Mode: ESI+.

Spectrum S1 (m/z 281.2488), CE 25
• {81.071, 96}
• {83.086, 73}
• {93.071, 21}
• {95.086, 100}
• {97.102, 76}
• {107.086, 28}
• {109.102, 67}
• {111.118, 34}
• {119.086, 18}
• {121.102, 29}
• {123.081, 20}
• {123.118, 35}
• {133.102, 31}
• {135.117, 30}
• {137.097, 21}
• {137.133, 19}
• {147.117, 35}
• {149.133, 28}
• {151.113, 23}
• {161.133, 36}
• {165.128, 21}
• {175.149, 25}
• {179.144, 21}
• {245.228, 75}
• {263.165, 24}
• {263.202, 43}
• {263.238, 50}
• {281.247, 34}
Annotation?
Fragment formulas: 245.228 C18H29+, 97.102 C7H13+, 95.086 C7H11+, 81.071 C6H9+. The ion is C18H33O2+. Likely class: Fatty Acyls. Observed at 0.1 min.

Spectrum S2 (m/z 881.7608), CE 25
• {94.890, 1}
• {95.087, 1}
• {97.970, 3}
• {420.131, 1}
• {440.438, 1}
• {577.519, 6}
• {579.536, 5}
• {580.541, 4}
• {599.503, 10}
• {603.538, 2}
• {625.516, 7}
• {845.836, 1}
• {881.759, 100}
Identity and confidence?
Not annotated. Observed at 0.7 min.

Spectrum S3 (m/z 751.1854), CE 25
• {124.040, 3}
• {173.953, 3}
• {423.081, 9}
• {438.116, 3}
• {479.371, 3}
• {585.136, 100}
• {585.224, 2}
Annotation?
No confident match or formula. Observed at 0.9 min.

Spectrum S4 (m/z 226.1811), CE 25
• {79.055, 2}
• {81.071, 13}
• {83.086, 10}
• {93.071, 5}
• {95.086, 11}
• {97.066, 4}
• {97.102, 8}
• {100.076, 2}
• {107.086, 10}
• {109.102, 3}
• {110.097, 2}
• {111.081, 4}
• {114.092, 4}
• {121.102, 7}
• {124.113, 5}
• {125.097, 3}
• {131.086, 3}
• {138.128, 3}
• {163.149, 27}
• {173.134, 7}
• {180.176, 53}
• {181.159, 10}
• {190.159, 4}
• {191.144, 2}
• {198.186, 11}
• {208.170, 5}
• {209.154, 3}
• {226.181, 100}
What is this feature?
Fragment formulas: 180.176 C12H22N+, 163.149 C12H19+, 81.071 C6H9+. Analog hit: Brassylic acid | O=C(O)CCCCCCCCCCCC(=O)O | [M+H-H2O]+ | delta -0.9840 | +HN -O. Ion formula C13H24NO2+. Treat the relationship as a lead only. Observed at 1.1 min.

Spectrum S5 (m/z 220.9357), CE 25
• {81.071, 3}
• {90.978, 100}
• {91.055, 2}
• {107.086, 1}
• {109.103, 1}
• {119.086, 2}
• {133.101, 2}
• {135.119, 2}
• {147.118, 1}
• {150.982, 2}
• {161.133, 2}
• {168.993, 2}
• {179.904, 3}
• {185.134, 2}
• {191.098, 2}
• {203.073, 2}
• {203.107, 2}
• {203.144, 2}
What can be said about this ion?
No confident match or formula. Observed at 0.6 min.

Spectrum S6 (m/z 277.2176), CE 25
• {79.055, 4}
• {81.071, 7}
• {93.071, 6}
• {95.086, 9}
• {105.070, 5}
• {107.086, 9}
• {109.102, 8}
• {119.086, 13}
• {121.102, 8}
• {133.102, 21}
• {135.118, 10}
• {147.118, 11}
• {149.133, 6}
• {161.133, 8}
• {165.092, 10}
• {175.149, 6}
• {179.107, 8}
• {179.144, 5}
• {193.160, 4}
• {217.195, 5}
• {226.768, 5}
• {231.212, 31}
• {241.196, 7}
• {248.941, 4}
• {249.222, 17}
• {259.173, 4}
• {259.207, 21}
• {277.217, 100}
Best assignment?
Peaks explained: 259.207 C18H27O+, 249.222 C17H29O+, 231.212 C17H27+, 147.118 C11H15+, 133.102 C10H13+, 119.086 C9H11+. The ion is C18H29O2+. Observed at 0.5 min.

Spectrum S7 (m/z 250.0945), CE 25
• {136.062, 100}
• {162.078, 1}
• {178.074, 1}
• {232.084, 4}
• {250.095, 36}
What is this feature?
The ion is C10H12N5O3+. Observed at 1.0 min.
Possible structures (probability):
  Adenosine, Nc1ncnc2c1ncn2C1OC(CO)C(O)C1O as [M+H-H2O]+, p=30%
  Nc1ncnc2c1ncn2C1OC(CO)=CC1O as [M+H]+, p=7%
  5-(6-aminopurin-9-yl)-3-hydroxyoxolane-2-carbaldehyde, Nc1ncnc2c1ncn2C1CC(O)C(C=O)O1 as [M+H]+, p=5%
  not listed, p=58%

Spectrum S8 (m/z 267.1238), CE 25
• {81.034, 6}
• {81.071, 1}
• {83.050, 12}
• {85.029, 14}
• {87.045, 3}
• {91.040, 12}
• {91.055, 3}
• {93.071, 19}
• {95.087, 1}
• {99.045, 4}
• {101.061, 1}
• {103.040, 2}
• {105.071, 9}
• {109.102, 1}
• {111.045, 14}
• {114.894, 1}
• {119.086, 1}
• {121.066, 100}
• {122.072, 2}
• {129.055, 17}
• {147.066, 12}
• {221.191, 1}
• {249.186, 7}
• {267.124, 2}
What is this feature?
Main product ions: 121.066 C8H9O+, 93.071 C7H9+. The ion is C14H19O5+. Observed at 1.1 min.

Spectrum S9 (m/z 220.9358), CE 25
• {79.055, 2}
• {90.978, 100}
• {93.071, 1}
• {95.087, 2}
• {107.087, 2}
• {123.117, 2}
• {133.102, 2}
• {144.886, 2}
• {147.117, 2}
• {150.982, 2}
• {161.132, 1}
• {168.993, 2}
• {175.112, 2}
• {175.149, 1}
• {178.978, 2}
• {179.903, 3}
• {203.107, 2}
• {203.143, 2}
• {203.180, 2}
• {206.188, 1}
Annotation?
Unknown. Observed at 0.8 min.

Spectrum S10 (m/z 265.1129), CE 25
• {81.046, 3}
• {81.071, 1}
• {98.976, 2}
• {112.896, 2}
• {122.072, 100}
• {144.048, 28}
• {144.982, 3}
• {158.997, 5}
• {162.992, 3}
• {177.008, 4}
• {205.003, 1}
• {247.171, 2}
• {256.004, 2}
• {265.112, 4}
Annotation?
Fragments: 144.048 C6H10NOS+, 122.072 C6H8N3+. The ion is C12H17N4OS+. Likely class: Diazines. Observed at 1.0 min.

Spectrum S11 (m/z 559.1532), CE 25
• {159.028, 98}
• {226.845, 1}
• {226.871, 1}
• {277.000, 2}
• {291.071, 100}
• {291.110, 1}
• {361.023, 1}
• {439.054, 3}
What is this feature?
The ion is C20H24N8NaO10+. Another ion of the same compound would help confirm this. Observed at 0.9 min.

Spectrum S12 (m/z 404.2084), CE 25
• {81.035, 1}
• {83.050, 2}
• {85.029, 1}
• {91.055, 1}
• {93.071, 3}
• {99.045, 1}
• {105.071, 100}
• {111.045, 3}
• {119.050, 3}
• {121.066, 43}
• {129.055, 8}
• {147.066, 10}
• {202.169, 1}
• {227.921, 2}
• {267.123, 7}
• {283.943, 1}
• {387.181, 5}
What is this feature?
Main product ions: 147.066 C6H11O4+, 129.055 C6H9O3+, 121.066 C8H9O+, 105.071 C8H9+. Ion C22H30NO6+, likely [M+NH4]+ of C22H26O6; structure open. Observed at 1.1 min.
Possible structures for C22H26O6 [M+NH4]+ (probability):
  Cc1ccc(C2OC3COC(c4ccc(C)cc4)OC3C(C(O)CO)O2)cc1, p=47%
  Cc1ccc(C2OCC(C(O)C(O)C3COC(c4ccc(C)cc4)O3)O2)cc1, p=9%
  Cc1ccccc1C1OC2COC(c3ccccc3C)OC2C(C(O)CO)O1, p=4%
  Cc1ccc(C2OCC(C3OC(c4ccc(C)cc4)OC3C(O)CO)O2)cc1, p=3%
  not listed, p=37%

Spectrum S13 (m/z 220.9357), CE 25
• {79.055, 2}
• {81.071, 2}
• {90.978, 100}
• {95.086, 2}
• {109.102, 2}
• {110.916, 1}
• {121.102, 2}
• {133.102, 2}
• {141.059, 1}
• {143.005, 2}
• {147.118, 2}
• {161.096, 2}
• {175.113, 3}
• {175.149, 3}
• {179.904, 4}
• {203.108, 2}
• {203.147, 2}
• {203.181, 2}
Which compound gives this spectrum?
No confident match or formula. Observed at 0.7 min.

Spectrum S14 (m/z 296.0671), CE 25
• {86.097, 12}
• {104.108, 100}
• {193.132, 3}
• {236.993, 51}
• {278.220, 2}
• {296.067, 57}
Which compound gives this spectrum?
Fragments: 104.108 C5H14NO+, 86.097 C5H12N+. Glycero-3-phosphocholine, C[N+](C)(C)CCOP(=O)([O-])OCC(O)CO; C8H20NO6P, [M+K]+. No standard was run. Observed at 1.0 min.
Possible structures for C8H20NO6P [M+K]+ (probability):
  Glycero-3-phosphocholine, C[N+](C)(C)CCOP(=O)([O-])OCC(O)CO, p=95%
  not listed, p=5%

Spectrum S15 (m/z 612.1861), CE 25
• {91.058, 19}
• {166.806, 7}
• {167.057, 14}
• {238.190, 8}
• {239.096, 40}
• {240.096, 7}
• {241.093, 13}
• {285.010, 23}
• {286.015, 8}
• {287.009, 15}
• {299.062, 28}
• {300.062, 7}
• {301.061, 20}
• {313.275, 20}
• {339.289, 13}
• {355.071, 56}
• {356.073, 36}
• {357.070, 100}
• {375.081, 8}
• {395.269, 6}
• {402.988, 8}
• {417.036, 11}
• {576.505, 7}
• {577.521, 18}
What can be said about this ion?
Not annotated. Observed at 0.8 min.

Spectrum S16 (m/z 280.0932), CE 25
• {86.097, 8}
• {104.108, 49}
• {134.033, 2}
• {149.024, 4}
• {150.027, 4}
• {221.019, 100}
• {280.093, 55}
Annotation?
Fragment formulas: 221.019 C5H11NaO6P+, 104.108 C5H14NO+, 86.097 C5H12N+. Glycero-3-phosphocholine, C[N+](C)(C)CCOP(=O)([O-])OCC(O)CO; C8H20NO6P, [M+Na]+. No standard was run. Likely class: Glycerophospholipids. Observed at 1.0 min.
Possible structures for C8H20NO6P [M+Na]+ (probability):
  Glycero-3-phosphocholine, C[N+](C)(C)CCOP(=O)([O-])OCC(O)CO, p=98%
  not listed, p=2%

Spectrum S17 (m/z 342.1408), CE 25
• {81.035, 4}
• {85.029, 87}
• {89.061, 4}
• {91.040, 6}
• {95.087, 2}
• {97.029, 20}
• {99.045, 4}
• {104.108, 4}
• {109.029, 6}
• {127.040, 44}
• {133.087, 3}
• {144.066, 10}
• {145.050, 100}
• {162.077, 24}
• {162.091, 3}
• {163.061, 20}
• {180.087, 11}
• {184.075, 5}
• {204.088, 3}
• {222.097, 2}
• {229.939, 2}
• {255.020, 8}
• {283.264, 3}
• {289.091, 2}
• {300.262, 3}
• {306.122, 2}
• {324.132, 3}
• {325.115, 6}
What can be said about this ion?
Fragment formulas: 162.077 C6H12NO4+, 145.050 C6H9O4+, 127.040 C6H7O3+, 85.029 C4H5O2+. The ion is C12H24NO10+. Observed at 1.0 min.

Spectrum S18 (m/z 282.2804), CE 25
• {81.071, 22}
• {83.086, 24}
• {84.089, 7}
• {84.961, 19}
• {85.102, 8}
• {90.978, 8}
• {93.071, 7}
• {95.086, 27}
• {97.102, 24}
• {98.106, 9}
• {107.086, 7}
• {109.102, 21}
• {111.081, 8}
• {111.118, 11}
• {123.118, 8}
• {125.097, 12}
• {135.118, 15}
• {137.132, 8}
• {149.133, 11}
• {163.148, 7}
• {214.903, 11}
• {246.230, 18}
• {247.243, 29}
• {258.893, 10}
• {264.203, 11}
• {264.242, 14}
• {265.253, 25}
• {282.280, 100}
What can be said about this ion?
Fragment formulas: 247.243 C18H31+, 97.102 C7H13+, 95.086 C7H11+, 83.086 C6H11+. The ion is C18H36NO+. Observed at 0.3 min.

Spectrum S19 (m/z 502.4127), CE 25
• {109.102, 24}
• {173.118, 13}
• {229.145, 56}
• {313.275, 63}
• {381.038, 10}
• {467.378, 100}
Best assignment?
Fragments: 467.378 C28H51O5+, 313.275 C19H37O3+, 229.145 C12H21O4+, 109.102 C8H13+. Best ion formula, uncertain: C28H56NO6+. Observed at 0.2 min.

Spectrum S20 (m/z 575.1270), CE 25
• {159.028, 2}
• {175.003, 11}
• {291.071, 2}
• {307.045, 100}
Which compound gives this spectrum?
The ion is C20H24KN8O10+. Another ion of the same compound would help confirm this. Observed at 1.0 min.

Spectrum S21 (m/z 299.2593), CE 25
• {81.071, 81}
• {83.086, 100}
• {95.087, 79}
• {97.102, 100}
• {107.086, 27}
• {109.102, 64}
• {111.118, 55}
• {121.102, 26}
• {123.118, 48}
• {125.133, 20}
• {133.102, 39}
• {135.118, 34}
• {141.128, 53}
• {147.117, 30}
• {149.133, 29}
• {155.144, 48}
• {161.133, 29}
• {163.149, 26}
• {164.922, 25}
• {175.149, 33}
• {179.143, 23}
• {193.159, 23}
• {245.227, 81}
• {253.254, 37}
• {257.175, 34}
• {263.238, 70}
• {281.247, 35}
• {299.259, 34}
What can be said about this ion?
Fragments: 111.118 C8H15+, 109.102 C8H13+, 97.102 C7H13+, 95.087 C7H11+, 83.086 C6H11+, 81.071 C6H9+. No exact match. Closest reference: FA 18:2 ([M+H]+ 281.2475), shifted by +18.0106 (+H2O). Ion formula C18H35O3+. Reads as water added: a hydrated form, or a less dehydrated ion of the same compound. Treat the relationship as a lead only. Observed at 0.5 min.

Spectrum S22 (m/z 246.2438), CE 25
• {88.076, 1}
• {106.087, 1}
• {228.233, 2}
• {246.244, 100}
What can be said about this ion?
The ion is C14H32NO2+. Observed at 1.1 min.

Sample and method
MS platform: Thermo Q Exactive Plus Orbitrap
Run type: pooled QC
Method: positive mode, reversed phase C18
Run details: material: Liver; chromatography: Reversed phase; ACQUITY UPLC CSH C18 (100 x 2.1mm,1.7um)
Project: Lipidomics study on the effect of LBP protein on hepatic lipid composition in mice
